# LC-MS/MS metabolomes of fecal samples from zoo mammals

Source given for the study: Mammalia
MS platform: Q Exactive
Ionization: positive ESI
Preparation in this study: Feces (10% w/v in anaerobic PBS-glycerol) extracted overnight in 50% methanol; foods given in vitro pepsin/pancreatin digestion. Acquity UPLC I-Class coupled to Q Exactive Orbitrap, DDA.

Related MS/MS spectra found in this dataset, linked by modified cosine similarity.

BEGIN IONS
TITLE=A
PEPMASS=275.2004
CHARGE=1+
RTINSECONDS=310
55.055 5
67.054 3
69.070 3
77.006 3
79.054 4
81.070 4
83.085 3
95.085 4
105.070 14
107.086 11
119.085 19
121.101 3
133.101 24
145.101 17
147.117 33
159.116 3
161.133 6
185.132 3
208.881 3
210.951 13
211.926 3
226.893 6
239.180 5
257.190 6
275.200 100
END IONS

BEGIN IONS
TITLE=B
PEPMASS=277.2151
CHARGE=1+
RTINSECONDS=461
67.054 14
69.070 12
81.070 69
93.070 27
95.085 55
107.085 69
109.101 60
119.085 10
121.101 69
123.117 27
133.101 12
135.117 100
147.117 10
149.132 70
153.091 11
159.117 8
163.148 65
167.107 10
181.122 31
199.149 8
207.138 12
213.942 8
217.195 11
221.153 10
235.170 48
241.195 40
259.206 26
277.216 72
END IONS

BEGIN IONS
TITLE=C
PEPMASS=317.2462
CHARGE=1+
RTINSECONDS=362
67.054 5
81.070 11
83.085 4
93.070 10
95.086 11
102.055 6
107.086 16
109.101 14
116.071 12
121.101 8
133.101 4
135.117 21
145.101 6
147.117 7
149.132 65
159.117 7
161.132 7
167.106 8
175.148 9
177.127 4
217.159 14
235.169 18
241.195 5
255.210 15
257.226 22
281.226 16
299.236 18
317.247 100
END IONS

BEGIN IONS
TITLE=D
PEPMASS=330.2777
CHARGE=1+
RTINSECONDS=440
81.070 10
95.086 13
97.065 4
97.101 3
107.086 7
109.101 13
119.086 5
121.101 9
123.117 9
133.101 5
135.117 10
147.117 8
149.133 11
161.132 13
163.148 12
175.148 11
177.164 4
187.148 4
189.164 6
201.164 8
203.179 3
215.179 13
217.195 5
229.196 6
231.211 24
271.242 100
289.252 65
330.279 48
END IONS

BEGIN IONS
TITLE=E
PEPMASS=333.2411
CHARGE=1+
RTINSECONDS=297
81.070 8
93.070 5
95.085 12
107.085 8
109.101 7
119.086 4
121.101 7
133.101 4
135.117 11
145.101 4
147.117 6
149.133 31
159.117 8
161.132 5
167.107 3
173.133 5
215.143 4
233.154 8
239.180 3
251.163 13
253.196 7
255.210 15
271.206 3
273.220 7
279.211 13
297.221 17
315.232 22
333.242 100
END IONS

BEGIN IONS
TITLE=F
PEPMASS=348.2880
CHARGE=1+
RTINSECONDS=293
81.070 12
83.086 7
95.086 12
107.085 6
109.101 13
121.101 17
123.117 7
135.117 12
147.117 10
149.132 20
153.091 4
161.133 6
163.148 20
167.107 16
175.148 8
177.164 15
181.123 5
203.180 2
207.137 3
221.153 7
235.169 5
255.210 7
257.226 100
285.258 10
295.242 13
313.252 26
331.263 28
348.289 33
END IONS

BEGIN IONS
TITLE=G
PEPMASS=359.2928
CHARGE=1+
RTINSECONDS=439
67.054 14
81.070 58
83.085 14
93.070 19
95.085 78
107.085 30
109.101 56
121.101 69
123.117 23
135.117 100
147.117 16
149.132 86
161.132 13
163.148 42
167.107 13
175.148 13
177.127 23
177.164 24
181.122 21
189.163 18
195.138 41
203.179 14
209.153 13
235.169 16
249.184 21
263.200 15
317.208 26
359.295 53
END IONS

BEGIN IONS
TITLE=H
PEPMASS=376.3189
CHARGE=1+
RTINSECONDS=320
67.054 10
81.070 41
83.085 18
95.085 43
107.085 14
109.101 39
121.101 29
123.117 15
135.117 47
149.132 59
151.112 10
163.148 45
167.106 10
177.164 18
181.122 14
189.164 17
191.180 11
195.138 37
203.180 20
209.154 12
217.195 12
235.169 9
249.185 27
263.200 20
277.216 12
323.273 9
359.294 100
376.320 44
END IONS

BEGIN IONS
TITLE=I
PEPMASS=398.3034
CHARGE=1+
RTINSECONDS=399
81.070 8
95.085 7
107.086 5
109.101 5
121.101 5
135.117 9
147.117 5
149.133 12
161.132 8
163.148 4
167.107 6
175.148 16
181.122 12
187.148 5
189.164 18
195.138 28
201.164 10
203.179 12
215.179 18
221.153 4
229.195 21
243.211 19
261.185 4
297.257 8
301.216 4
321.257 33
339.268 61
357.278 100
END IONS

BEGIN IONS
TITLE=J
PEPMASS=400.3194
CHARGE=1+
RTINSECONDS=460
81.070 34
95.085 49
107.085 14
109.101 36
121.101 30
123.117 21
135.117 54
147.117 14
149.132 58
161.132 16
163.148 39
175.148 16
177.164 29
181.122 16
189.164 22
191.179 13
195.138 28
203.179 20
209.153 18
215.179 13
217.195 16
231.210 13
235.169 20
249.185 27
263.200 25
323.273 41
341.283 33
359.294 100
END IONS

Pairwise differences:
B to G: +82.078, +C6H10
G to H: +17.026, +H3N
G to J: +41.027, +C2H3N
B to C: +40.031, +C3H4
A to B: +2.015, +H2
F to H: +28.031, +C2H4
I to J: +2.016, +H2
D to J: +70.042, +C4H6O
C to E: +15.995, +O

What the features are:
G: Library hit: Lithocholic acid; C24H40O3; [M+H-H2O]+; C12CCC3(C)C(C(C)CCC(=O)O)CCC3C1CCC1CC(O)CCC12C. Compound class: Steroids and steroid derivatives.
B: Composition C18H29O2+; not identified further.
H: Composition C24H42NO2+; not identified further. Likely class: Steroids and steroid derivatives.
J: Composition C26H42NO2+; not identified further. Likely class: Steroids and steroid derivatives.
C: Composition C21H33O2+; not identified further. Likely class: Steroids and steroid derivatives.
A: Main product ions: 147.117 C11H15+, 133.101 C10H13+. Composition C18H27O2+; not identified further.
F: Assigned ions: 331.263 C22H35O2+, 313.252 C22H33O+, 257.226 C19H29+. Composition C22H38NO2+; not identified further. Likely class: Steroids and steroid derivatives.
I: Ion formula probably C26H40NO2+.
D: Composition C22H36NO+; not identified further.
E: Composition C21H33O3+; not identified further.
